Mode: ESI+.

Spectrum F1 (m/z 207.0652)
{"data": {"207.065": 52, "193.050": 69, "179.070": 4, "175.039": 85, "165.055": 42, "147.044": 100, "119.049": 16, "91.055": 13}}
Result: The ion is C11H11O4+. tR 4.6 min.
Assigned peaks: 91.055 C7H7+; 119.049 C8H7O+ (loss of C3H4O3); 147.044 C9H7O2+ (loss of C2H4O2); 165.055 C9H9O3+ (loss of C2H2O); 175.039 C10H7O3+ (loss of CH4O); 179.070 C10H11O3+ (loss of CO); 193.050 C10H9O4+ (loss of CH2); 207.065 C11H11O4+ precursor

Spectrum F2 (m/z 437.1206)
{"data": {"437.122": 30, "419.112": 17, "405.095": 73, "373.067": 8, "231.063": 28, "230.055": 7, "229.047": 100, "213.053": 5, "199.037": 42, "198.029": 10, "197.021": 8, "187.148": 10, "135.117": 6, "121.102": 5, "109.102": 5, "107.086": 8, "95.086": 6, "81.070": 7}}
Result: Ion C22H22NaO8+, likely [M+Na]+ of C22H22O8; structure open. tR 4.5 min.
Assigned peaks: 81.070 C6H9+; 95.086 C7H11+; 107.086 C8H11+; 109.102 C8H13+; 121.102 C9H13+; 135.117 C10H15+; 187.148 C14H19+; 197.021 C10H6NaO3+; 198.029 C10H7NaO3+•; 199.037 C10H8NaO3+; 213.053 C11H10NaO3+; 229.047 C11H10NaO4+; 231.063 C11H12NaO4+; 405.095 C21H18NaO7+ (loss of CH4O); 419.112 C22H20NaO7+ (loss of H2O); 437.122 C22H22NaO8+ precursor

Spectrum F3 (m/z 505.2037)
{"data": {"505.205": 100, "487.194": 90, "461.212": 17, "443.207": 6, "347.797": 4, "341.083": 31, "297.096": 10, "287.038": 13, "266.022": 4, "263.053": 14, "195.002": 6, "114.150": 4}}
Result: Ion C24H34NaO10+, likely [M+Na]+ of C24H34O10; structure open. Likely class: Prenol lipids. This ion alone may not settle the call. tR 4.6 min.
Assigned peaks: 263.053 C11H12NaO6+; 287.038 C9H12NaO9+; 487.194 C24H32NaO9+ (loss of H2O); 505.205 C24H34NaO10+ precursor

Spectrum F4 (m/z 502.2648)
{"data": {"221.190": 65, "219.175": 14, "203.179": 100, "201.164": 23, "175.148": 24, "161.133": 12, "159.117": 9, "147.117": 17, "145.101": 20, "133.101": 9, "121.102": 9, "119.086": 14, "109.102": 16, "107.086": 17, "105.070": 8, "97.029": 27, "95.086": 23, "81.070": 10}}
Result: Ion C24H40NO10+, likely [M+NH4]+ of C24H36O10; structure open. tR 4.6 min.
Assigned peaks: 81.070 C6H9+; 95.086 C7H11+; 97.029 C5H5O2+; 105.070 C8H9+; 107.086 C8H11+; 109.102 C8H13+; 119.086 C9H11+; 121.102 C9H13+; 133.101 C10H13+; 145.101 C11H13+; 147.117 C11H15+; 159.117 C12H15+; 161.133 C12H17+; 175.148 C13H19+; 201.164 C15H21+; 203.179 C15H23+; 219.175 C15H23O+; 221.190 C15H25O+

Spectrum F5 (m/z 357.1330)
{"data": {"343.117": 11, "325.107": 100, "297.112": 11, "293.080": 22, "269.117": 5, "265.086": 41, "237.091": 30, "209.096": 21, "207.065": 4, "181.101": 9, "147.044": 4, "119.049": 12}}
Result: Ion C20H21O6+, likely [M+H]+ of C20H20O6; structure open. tR 4.6 min.
Assigned peaks: 119.049 C8H7O+; 147.044 C9H7O2+; 181.101 C14H13+; 207.065 C11H11O4+; 209.096 C15H13O+; 237.091 C16H13O2+; 265.086 C17H13O3+ (loss of C3H8O3); 269.117 C17H17O3+ (loss of C3H4O3); 293.080 C18H13O4+ (loss of C2H8O2); 297.112 C18H17O4+ (loss of C2H4O2); 325.107 C19H17O5+ (loss of CH4O)

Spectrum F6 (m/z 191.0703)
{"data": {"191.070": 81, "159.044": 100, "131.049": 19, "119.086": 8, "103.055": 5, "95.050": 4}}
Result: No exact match. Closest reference: Sinapyl alcohol, COc1cc(C=CCO)cc(OC)c1O ([M+H-H2O]+ 193.0859), shifted by -2.0157 (-H2). (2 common, 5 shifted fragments) Ion formula C11H11O3+. Treat the relationship as a lead only. tR 4.6 min.
Assigned peaks: 95.050 C6H7O+ (loss of C5H4O2); 103.055 C8H7+ (loss of C3H4O3); 119.086 C9H11+ (loss of C2O3); 131.049 C9H7O+ (loss of C2H4O2); 159.044 C10H7O2+ (loss of CH4O); 191.070 C11H11O3+ precursor

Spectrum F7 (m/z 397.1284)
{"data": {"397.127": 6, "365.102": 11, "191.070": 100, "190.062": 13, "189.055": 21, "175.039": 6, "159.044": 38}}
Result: The ion is C22H21O7+. tR 4.5 min.
Assigned peaks: 159.044 C10H7O2+; 175.039 C10H7O3+; 189.055 C11H9O3+; 190.062 C11H10O3+•; 191.070 C11H11O3+; 365.102 C21H17O6+ (loss of CH4O); 397.127 C22H21O7+ precursor

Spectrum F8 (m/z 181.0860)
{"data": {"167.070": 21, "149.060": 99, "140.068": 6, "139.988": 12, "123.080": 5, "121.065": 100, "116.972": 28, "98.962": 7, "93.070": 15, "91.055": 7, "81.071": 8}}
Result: The ion is C10H13O3+. tR 4.5 min.
Assigned peaks: 81.071 C6H9+; 91.055 C7H7+ (loss of C3H6O3); 93.070 C7H9+ (loss of C3H4O3); 121.065 C8H9O+ (loss of C2H4O2); 123.080 C8H11O+ (loss of C2H2O2); 149.060 C9H9O2+ (loss of CH4O); 167.070 C9H11O3+ (loss of CH2)

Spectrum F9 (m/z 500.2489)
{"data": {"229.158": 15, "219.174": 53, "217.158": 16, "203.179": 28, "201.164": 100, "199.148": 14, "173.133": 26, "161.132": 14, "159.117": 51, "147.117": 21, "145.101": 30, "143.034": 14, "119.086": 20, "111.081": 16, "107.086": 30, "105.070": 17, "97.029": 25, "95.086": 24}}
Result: Ion C24H38NO10+, likely [M+NH4]+ of C24H34O10; structure open. Likely class: Prenol lipids. tR 4.5 min.
Assigned peaks: 95.086 C7H11+; 97.029 C5H5O2+; 105.070 C8H9+; 107.086 C8H11+; 111.081 C7H11O+; 119.086 C9H11+; 143.034 C6H7O4+; 145.101 C11H13+; 147.117 C11H15+; 159.117 C12H15+; 161.132 C12H17+; 173.133 C13H17+; 199.148 C15H19+; 201.164 C15H21+; 203.179 C15H23+; 217.158 C15H21O+; 219.174 C15H23O+; 229.158 C16H21O+

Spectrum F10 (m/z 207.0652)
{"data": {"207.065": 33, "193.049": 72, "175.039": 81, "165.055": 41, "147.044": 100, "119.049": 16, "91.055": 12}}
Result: The ion is C11H11O4+. tR 4.7 min.
Assigned peaks: 91.055 C7H7+; 119.049 C8H7O+ (loss of C3H4O3); 147.044 C9H7O2+ (loss of C2H4O2); 165.055 C9H9O3+ (loss of C2H2O); 175.039 C10H7O3+ (loss of CH4O); 193.049 C10H9O4+ (loss of CH2); 207.065 C11H11O4+ precursor

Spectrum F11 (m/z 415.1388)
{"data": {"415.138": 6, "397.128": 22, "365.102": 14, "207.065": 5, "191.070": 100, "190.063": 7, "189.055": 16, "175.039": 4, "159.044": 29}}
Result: The ion is C22H23O8+. tR 4.5 min.
Assigned peaks: 159.044 C10H7O2+; 175.039 C10H7O3+; 189.055 C11H9O3+; 191.070 C11H11O3+; 207.065 C11H11O4+; 365.102 C21H17O6+ (loss of CH6O2); 397.128 C22H21O7+ (loss of H2O); 415.138 C22H23O8+ precursor

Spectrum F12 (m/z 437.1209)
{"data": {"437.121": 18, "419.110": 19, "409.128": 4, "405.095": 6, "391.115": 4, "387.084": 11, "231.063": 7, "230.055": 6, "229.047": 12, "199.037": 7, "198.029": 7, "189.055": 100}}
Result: Ion C22H22NaO8+, likely [M+Na]+ of C22H22O8; structure open. tR 4.6 min.
Assigned peaks: 189.055 C11H9O3+; 199.037 C10H8NaO3+; 229.047 C11H10NaO4+; 231.063 C11H12NaO4+; 391.115 C21H20NaO6+ (loss of CH2O2); 405.095 C21H18NaO7+ (loss of CH4O); 409.128 C21H22NaO7+ (loss of CO); 419.110 C22H20NaO7+ (loss of H2O); 437.121 C22H22NaO8+ precursor

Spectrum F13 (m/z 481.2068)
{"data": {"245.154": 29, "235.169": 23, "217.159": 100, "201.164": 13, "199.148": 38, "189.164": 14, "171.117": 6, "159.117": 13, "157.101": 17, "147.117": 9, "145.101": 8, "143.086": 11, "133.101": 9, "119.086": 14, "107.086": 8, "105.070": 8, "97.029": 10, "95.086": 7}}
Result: The ion is C24H33O10+. tR 4.5 min.
Assigned peaks: 95.086 C7H11+; 97.029 C5H5O2+; 105.070 C8H9+; 107.086 C8H11+; 119.086 C9H11+; 133.101 C10H13+; 143.086 C11H11+; 145.101 C11H13+; 147.117 C11H15+; 157.101 C12H13+; 159.117 C12H15+; 171.117 C13H15+; 189.164 C14H21+; 199.148 C15H19+; 201.164 C15H21+; 217.159 C15H21O+; 235.169 C15H23O2+; 245.154 C16H21O2+

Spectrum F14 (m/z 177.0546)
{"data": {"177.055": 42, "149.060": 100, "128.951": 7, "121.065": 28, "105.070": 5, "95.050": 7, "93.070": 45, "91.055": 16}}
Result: The ion is C10H9O3+. Likely class: Benzofurans. tR 4.7 min.
Assigned peaks: 91.055 C7H7+ (loss of C3H2O3); 93.070 C7H9+ (loss of C3O3); 95.050 C6H7O+ (loss of C4H2O2); 105.070 C8H9+ (loss of C2O3); 121.065 C8H9O+ (loss of C2O2); 149.060 C9H9O2+ (loss of CO); 177.055 C10H9O3+ precursor

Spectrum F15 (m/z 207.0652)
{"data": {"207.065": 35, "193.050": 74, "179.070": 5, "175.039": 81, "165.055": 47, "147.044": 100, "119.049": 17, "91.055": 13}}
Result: The ion is C11H11O4+. tR 4.5 min.
Assigned peaks: 91.055 C7H7+; 119.049 C8H7O+ (loss of C3H4O3); 147.044 C9H7O2+ (loss of C2H4O2); 165.055 C9H9O3+ (loss of C2H2O); 175.039 C10H7O3+ (loss of CH4O); 179.070 C10H11O3+ (loss of CO); 193.050 C10H9O4+ (loss of CH2); 207.065 C11H11O4+ precursor

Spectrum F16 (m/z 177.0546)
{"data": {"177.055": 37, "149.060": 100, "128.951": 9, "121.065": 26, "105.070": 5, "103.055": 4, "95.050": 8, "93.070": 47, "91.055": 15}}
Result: The ion is C10H9O3+. Likely class: Benzofurans. tR 4.5 min.
Assigned peaks: 91.055 C7H7+ (loss of C3H2O3); 93.070 C7H9+ (loss of C3O3); 95.050 C6H7O+ (loss of C4H2O2); 103.055 C8H7+ (loss of C2H2O3); 105.070 C8H9+ (loss of C2O3); 121.065 C8H9O+ (loss of C2O2); 149.060 C9H9O2+ (loss of CO); 177.055 C10H9O3+ precursor

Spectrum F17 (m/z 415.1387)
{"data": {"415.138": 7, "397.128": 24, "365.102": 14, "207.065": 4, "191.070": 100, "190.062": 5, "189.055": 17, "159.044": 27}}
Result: The ion is C22H23O8+. tR 4.4 min.
Assigned peaks: 159.044 C10H7O2+; 189.055 C11H9O3+; 191.070 C11H11O3+; 207.065 C11H11O4+; 365.102 C21H17O6+ (loss of CH6O2); 397.128 C22H21O7+ (loss of H2O); 415.138 C22H23O8+ precursor

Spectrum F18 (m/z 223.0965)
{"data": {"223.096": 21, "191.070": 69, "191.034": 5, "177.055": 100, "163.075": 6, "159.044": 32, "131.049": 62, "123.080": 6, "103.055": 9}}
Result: Ion C12H15O4+, likely [M+H]+ of C12H14O4; structure open. tR 4.5 min.
Candidates for C12H14O4 [M+H]+, with the chance of each: dimethyl 2-benzylpropanedioate, COC(=O)C(Cc1ccccc1)C(=O)OC, p=0.06; dimethyl 3,3a,6,6a-tetrahydropentalene-1,4-dicarboxylate, COC(=O)C1=CCC2C(C(=O)OC)=CCC12, p=0.04; not listed, p=0.90
Assigned peaks: 103.055 C8H7+; 123.080 C8H11O+; 131.049 C9H7O+ (loss of C3H8O3); 159.044 C10H7O2+ (loss of C2H8O2); 163.075 C10H11O2+ (loss of C2H4O2); 177.055 C10H9O3+ (loss of C2H6O); 191.070 C11H11O3+ (loss of CH4O); 223.096 C12H15O4+ precursor

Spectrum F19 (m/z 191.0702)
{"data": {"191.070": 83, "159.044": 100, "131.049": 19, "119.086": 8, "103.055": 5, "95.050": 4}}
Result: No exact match. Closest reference: Sinapyl alcohol, COc1cc(C=CCO)cc(OC)c1O ([M+H-H2O]+ 193.0859), shifted by -2.0157 (-H2). 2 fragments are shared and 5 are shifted. That gives C11H11O3+. The link is tentative. Co-elutes with F18, which gives this ion as a fragment: possibly formed in the source. tR 4.5 min.
Assigned peaks: 95.050 C6H7O+ (loss of C5H4O2); 103.055 C8H7+ (loss of C3H4O3); 119.086 C9H11+ (loss of C2O3); 131.049 C9H7O+ (loss of C2H4O2); 159.044 C10H7O2+ (loss of CH4O); 191.070 C11H11O3+ precursor

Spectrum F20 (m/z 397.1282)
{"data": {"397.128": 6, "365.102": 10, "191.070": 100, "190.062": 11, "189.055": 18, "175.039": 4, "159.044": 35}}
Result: The ion is C22H21O7+. tR 4.4 min.
Assigned peaks: 159.044 C10H7O2+; 175.039 C10H7O3+; 189.055 C11H9O3+; 190.062 C11H10O3+•; 191.070 C11H11O3+; 365.102 C21H17O6+ (loss of CH4O); 397.128 C22H21O7+ precursor

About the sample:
Source: Stachytarpheta cayennensis
Instrument: Q Exactive
This injection: method: C18 reverse phase, positive mode, Q Exactive; extract: methanol-water (4:1); material: plant; latitude and longitude as deposited: 21.62 N, 158.02 W
Title: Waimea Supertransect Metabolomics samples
